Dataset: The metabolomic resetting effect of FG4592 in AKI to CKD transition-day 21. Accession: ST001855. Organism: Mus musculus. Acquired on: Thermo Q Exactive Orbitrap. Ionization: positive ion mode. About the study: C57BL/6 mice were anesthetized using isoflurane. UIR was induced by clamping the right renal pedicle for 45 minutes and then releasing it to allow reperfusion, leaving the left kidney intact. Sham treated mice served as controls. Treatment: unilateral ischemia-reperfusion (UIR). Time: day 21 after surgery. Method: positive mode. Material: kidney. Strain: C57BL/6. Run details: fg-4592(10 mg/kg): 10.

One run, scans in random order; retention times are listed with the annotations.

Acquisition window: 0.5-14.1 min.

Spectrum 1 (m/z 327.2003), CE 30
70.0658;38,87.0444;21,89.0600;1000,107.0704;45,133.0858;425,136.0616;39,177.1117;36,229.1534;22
C14H30O8, seen as [M+H]+; assigned to heptaethylene glycol, OCCOCCOCCOCCOCCOCCOCCO. Class: Organooxygen compounds. Confidence 0.96. Observed at 7.2 min.
Ranked candidates for C14H30O8 [M+H]+: heptaethylene glycol, OCCOCCOCCOCCOCCOCCOCCO 0.96; none of these 0.04
Annotated peaks: 89.0600 C4H9O2+; 107.0704 C4H11O3+; 133.0858 C6H13O3+

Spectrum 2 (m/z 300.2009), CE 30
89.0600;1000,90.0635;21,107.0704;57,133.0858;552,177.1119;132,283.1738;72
C12H26O7, seen as [M+NH4]+; assigned to Hexaethylene glycol, OCCOCCOCCOCCOCCOCCO. Class: Organooxygen compounds. Confidence 0.93. Observed at 6.9 min.
Ranked candidates for C12H26O7 [M+NH4]+: Hexaethylene glycol, OCCOCCOCCOCCOCCOCCO 0.93; none of these 0.07
Annotated peaks: 89.0600 C4H9O2+; 107.0704 C4H11O3+; 133.0858 C6H13O3+

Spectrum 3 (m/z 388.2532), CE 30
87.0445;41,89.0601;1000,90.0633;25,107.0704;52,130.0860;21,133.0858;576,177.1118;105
C16H34O9, seen as [M+NH4]+; assigned to Octaethylene glycol, OCCOCCOCCOCCOCCOCCOCCOCCO. Class: Organooxygen compounds. Confidence 0.91. Observed at 7.5 min.
Ranked candidates for C16H34O9 [M+NH4]+: Octaethylene glycol, OCCOCCOCCOCCOCCOCCOCCOCCO 0.91; none of these 0.09
Annotated peaks: 87.0445 C4H7O2+; 89.0601 C4H9O2+; 107.0704 C4H11O3+; 133.0858 C6H13O3+; 177.1118 C8H17O4+

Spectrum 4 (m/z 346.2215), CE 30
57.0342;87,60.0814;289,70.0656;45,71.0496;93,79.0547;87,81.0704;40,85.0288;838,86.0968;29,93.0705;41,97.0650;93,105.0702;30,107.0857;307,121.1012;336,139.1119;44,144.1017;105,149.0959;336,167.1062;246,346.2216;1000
[M+H]+ of CAR 10:1;O2, C17H31NO6 (rule-based lipid annotation). Observed at 7.1 min.
Annotated peaks: 57.0342 C3H5O+; 60.0814 C3H10N+; 70.0656 C4H8N+; 71.0496 C4H7O+; 79.0547 C6H7+; 81.0704 C6H9+; 85.0288 C4H5O2+; 93.0705 C7H9+; 97.0650 C6H9O+; 107.0857 C8H11+; 121.1012 C9H13+; 139.1119 C9H15O+; 144.1017 C7H14NO2+; 149.0959 C10H13O+; 167.1062 C10H15O2+; 346.2216 C17H32NO6+ (precursor)

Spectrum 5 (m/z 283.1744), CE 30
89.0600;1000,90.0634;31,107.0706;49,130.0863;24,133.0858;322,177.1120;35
Level 2: Hexaethylene glycol | C12H26O7 | [M+H]+ | OCCOCCOCCOCCOCCOCCO. Observed at 6.9 min.
Annotated peaks: 89.0600 C4H9O2+; 133.0858 C6H13O3+; 177.1120 C8H17O4+

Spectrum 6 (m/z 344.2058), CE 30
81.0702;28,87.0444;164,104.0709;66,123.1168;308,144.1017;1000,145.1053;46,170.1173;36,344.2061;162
Best ion formula, uncertain: C17H30NO6+. Confidence 0.50. Observed at 7.1 min.
Annotated peaks: 87.0444 C4H7O2+; 104.0709 C4H10NO2+; 123.1168 C9H15+; 144.1017 C7H14NO2+; 344.2061 C17H30NO6+ (precursor)

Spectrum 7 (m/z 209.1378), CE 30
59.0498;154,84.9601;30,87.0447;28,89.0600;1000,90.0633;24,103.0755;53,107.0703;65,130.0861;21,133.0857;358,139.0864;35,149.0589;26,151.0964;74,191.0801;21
Ion C9H21O5+, likely [M+H]+ of C9H20O5; structure open. Class: Organooxygen compounds. Confidence 0.99. Observed at 6.7 min.
Ranked candidates for C9H20O5 [M+H]+: 2-[2-[2-(2-hydroxyethoxy)ethoxy]ethoxy]propan-1-ol, CC(CO)OCCOCCOCCO (in silico) 0.16; COCCOCCOCCOCCO 0.06; none of these 0.78
Annotated peaks: 59.0498 C3H7O+; 89.0600 C4H9O2+; 103.0755 C5H11O2+; 107.0703 C4H11O3+; 133.0857 C6H13O3+ (C3H8O2 lost); 151.0964 C6H15O4+ (C3H6O lost)

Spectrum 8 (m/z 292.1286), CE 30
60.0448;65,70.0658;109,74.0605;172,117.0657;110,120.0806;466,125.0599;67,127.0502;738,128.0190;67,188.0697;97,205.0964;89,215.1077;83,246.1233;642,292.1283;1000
Ion C14H18N3O4+, likely [M+H]+ of C14H17N3O4; structure open. Confidence 0.80. Observed at 7.2 min.
Annotated peaks: 60.0448 C2H6NO+; 70.0658 C4H8N+; 74.0605 C3H8NO+; 117.0657 C4H9N2O2+; 120.0806 C8H10N+; 125.0599 C7H9O2+; 127.0502 C5H7N2O2+; 246.1233 C13H16N3O2+ (CH2O2 lost); 292.1283 C14H18N3O4+ (precursor)

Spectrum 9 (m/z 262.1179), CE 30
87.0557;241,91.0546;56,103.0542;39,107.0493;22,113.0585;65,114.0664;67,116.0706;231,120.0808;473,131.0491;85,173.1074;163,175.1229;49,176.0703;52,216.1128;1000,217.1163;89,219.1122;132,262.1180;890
Ion C13H16N3O3+, likely [M+H]+ of C13H15N3O3; structure open. Class: Carboxylic acids and derivatives. Confidence 0.88. Observed at 7.5 min.
Annotated peaks: 87.0557 C3H7N2O+; 91.0546 C7H7+; 114.0664 C4H8N3O+; 116.0706 C5H10NO2+; 120.0808 C8H10N+; 131.0491 C9H7O+; 173.1074 C11H13N2+ (C2H3NO3 lost); 175.1229 C11H15N2+ (C2HNO3 lost); 176.0703 C10H10NO2+ (C3H6N2O lost); 216.1128 C12H14N3O+ (CH2O2 lost); 262.1180 C13H16N3O3+ (precursor)

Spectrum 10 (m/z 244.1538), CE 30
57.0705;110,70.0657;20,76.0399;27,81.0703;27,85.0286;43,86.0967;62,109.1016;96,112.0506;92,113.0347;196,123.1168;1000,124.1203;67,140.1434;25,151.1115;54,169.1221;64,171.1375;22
Ion formula C12H22NO4+; adduct and structure open. Confidence 0.99. Observed at 7.1 min.
Annotated peaks: 57.0705 C4H9+; 85.0286 C4H5O2+; 86.0967 C5H12N+; 109.1016 C8H13+; 123.1168 C9H15+; 151.1115 C10H15O+ (C2H7NO3 lost); 169.1221 C10H17O2+ (C2H5NO2 lost)

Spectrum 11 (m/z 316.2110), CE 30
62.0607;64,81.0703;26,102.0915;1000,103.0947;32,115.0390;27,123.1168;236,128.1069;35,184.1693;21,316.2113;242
Ion formula C16H30NO5+; adduct and structure open. Confidence 0.96. Observed at 7.3 min.
Annotated peaks: 62.0607 C2H8NO+; 102.0915 C5H12NO+; 123.1168 C9H15+; 316.2113 C16H30NO5+ (precursor)

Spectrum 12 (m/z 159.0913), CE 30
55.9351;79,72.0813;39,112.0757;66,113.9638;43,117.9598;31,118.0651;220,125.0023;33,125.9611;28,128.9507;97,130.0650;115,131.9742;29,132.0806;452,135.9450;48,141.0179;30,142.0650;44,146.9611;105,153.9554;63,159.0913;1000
Ion formula C10H11N2+; adduct and structure open. Confidence 0.96. Observed at 6.7 min.
Annotated peaks: 118.0651 C8H8N+ (C2H3N lost); 130.0650 C9H8N+ (CH3N lost); 132.0806 C9H10N+ (HCN lost); 142.0650 C10H8N+ (NH3 lost); 159.0913 C10H11N2+ (precursor)

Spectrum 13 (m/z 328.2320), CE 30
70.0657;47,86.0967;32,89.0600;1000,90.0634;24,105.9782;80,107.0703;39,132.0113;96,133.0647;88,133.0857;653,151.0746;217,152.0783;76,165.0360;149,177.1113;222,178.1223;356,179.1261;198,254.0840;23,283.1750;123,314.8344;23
Ion formula C14H34NO7+; adduct and structure open. Class: Organooxygen compounds. Confidence 0.97. Observed at 6.9 min.
Annotated peaks: 89.0600 C4H9O2+; 133.0647 C9H9O+; 133.0857 C6H13O3+; 178.1223 C11H16NO+; 283.1750 C12H27O7+ (C2H7N lost)

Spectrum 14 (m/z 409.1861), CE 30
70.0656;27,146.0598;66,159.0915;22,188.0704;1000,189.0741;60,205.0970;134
Ion formula C22H25N4O4+; adduct and structure open. Class: Indoles and derivatives. Confidence 0.99. Observed at 6.7 min.
Ranked candidates for C11H12N2O2 [2M+H]+: Tryptophan, NC(Cc1c[nH]c2ccccc12)C(=O)O 0.30; none of these 0.70
Annotated peaks: 146.0598 C9H8NO+; 188.0704 C11H10NO2+; 205.0970 C11H13N2O2+

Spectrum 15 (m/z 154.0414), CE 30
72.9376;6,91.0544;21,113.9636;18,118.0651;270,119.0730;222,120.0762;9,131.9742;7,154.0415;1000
Ion formula C8H9ClN+; adduct and structure open. Possibly formed in the source. Confidence 0.99. Observed at 6.7 min.
Annotated peaks: 91.0544 C7H7+ (CH2ClN lost); 118.0651 C8H8N+ (HCl lost); 119.0730 C8H9N+•; 154.0415 C8H9ClN+ (precursor)

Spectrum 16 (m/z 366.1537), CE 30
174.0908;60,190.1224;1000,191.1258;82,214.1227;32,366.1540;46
Ion C18H24NO7+, likely [M+H]+ of C18H23NO7; structure open. Confidence 0.93. Observed at 7.5 min.
Annotated peaks: 174.0908 C11H12NO+; 190.1224 C12H16NO+; 366.1540 C18H24NO7+ (precursor)

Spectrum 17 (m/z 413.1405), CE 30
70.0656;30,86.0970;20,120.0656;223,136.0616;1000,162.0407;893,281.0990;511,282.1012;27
[M+H]+, C15H20N6O8, CC(O)C(NC(=O)Nc1ncnc2c1ncn2C1OC(CO)C(O)C1O)C(=O)O, N6-Threonylcarbamoyladenosine [level 2]. Observed at 6.6 min.
Annotated peaks: 120.0656 C4H10NO3+

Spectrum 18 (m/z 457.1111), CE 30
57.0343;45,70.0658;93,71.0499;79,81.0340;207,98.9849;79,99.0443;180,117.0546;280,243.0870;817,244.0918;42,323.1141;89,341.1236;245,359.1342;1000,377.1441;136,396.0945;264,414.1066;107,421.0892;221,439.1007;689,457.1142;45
[M+H]+, C17H21N4O9P, Cc1cc2nc3c(=O)[nH]c(=O)nc-3n(CC(O)C(O)C(O)COP(=O)(O)O)c2cc1C, flavin mononucleotide [level 2]. Observed at 7.1 min.
Annotated peaks: 57.0343 C3H5O+; 70.0658 C4H8N+; 71.0499 C4H7O+; 81.0340 C5H5O+; 99.0443 C5H7O2+; 117.0546 C5H9O3+; 243.0870 C11H15O6+; 359.1342 C17H19N4O5+ (H3PO4 lost); 414.1066 C16H21N3O8P+ (HNCO lost); 439.1007 C17H20N4O8P+ (H2O lost); 457.1142 C17H22N4O9P+ (precursor)

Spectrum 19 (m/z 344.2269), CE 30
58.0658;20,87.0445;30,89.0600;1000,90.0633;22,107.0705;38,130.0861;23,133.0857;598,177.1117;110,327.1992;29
C14H30O8, seen as [M+NH4]+; assigned to heptaethylene glycol, OCCOCCOCCOCCOCCOCCOCCO. Confidence 0.95. Observed at 7.2 min.
Ranked candidates for C14H30O8 [M+NH4]+: heptaethylene glycol, OCCOCCOCCOCCOCCOCCOCCO 0.95; none of these 0.05
Annotated peaks: 89.0600 C4H9O2+; 133.0857 C6H13O3+; 177.1117 C8H17O4+

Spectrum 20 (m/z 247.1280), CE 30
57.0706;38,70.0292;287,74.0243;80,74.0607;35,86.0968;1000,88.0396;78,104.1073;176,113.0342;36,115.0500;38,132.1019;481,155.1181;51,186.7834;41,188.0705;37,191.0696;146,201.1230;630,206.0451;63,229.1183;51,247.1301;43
Ion C10H19N2O5+, likely [M+H]+ of C10H18N2O5; structure open. Confidence 0.97. Observed at 6.6 min.
Ranked candidates for C10H18N2O5 [M+H]+: beta-Aspartylleucine, CC(C)CC(NC(=O)CC(N)C(=O)O)C(=O)O 0.43; Asp-Ile, CCC(C)C(NC(=O)C(N)CC(=O)O)C(=O)O 0.03; none of these 0.54
Annotated peaks: 70.0292 C3H4NO+; 74.0243 C2H4NO2+; 86.0968 C5H12N+; 88.0396 C3H6NO2+; 104.1073 C5H14NO+; 132.1019 C6H14NO2+; 155.1181 C8H15N2O+ (C2H4O4 lost); 201.1230 C9H17N2O3+ (CH2O2 lost); 229.1183 C10H17N2O4+ (H2O lost); 247.1301 C10H19N2O5+ (precursor)

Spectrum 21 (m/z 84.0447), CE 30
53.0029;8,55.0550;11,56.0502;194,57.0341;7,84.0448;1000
Ion formula C4H6NO+; adduct and structure open. Possibly formed in the source. Confidence 0.91. Observed at 6.7 min.
Annotated peaks: 56.0502 C3H6N+ (CO lost); 84.0448 C4H6NO+ (precursor)

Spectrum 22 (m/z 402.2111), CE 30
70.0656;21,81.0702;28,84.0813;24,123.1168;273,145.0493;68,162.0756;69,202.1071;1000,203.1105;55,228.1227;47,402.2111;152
Ion C19H32NO8+, likely [M+H]+ of C19H31NO8; structure open. Confidence 0.98. Observed at 7.0 min.
Ranked candidates for C19H31NO8 [M+H]+: CC1(C)CC(OC(=O)CCC(=O)O)CC(C)(C)N1CCOC(=O)CCC(=O)O (in silico) 0.22; none of these 0.78
Annotated peaks: 123.1168 C9H15+; 145.0493 C6H9O4+; 162.0756 C6H12NO4+; 202.1071 C9H16NO4+; 228.1227 C11H18NO4+; 402.2111 C19H32NO8+ (precursor)

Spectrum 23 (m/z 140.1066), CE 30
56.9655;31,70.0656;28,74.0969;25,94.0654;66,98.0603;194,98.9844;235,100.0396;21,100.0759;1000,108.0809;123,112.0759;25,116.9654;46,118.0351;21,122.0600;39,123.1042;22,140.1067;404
Ion formula C8H14NO+; adduct and structure open. Confidence 0.99. Observed at 7.3 min.
Annotated peaks: 94.0654 C6H8N+ (C2H6O lost); 98.0603 C5H8NO+ (C3H6 lost); 100.0759 C5H10NO+ (C3H4 lost); 108.0809 C7H10N+ (CH4O lost); 140.1067 C8H14NO+ (precursor)

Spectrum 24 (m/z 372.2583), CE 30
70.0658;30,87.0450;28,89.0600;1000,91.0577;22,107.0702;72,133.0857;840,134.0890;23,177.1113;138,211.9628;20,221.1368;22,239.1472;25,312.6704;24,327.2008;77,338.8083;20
Ion C16H38NO8+, likely [M+NH4]+ of C16H34O8; structure open. Class: Organooxygen compounds. Confidence 0.98. Observed at 7.2 min.
Ranked candidates for C16H34O8 [M+NH4]+: CCOCCOCCOCCOCCOCCOCCOCCO 0.30; none of these 0.70
Annotated peaks: 89.0600 C4H9O2+; 107.0702 C4H11O3+; 133.0857 C6H13O3+; 327.2008 C14H31O8+ (C2H7N lost)

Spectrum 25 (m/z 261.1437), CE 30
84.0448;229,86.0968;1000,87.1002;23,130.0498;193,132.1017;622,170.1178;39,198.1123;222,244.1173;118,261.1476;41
Putatively gamma-Glutamylleucine (C11H20N2O5, [M+H]+): CC(C)CC(N=C(O)CCC(N)C(=O)O)C(=O)O Stereochemistry is not determined. Belongs to Carboxylic acids and derivatives. Observed at 6.6 min.
Annotated peaks: 84.0448 C4H6NO+; 86.0968 C5H12N+; 130.0498 C5H8NO3+; 132.1017 C6H14NO2+; 170.1178 C9H16NO2+ (C2H5NO3 lost); 198.1123 C10H16NO3+ (CH5NO2 lost); 261.1476 C11H21N2O5+ (precursor)

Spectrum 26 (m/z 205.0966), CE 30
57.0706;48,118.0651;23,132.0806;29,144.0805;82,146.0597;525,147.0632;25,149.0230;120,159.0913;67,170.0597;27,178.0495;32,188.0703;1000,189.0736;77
Neutral formula C11H12N2O2 ([M+H]+); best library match Tryptophan, SMILES [nH]1cc(CC(N)C(=O)O)c2ccccc12. Alternative with the same formula: O=C(O)CNCc1c[nH]c2ccccc12. Observed at 6.7 min.
Annotated peaks: 118.0651 C8H8N+ (C3H5NO2 lost); 132.0806 C9H10N+ (C2H3NO2 lost); 144.0805 C10H10N+ (CH3NO2 lost); 146.0597 C9H8NO+ (C2H5NO lost); 159.0913 C10H11N2+ (CH2O2 lost); 170.0597 C11H8NO+ (H2O + NH3 lost); 188.0703 C11H10NO2+ (NH3 lost)

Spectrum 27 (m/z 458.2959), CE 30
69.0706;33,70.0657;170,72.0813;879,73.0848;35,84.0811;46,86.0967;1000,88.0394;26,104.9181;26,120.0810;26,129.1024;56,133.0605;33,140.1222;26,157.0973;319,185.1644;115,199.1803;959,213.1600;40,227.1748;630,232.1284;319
Ion formula C21H40N5O6+; adduct and structure open. Confidence 0.95. Observed at 7.2 min.
Annotated peaks: 70.0657 C4H8N+; 72.0813 C4H10N+; 84.0811 C5H10N+; 86.0967 C5H12N+; 129.1024 C6H13N2O+; 157.0973 C7H13N2O2+; 185.1644 C10H21N2O+; 199.1803 C11H23N2O+
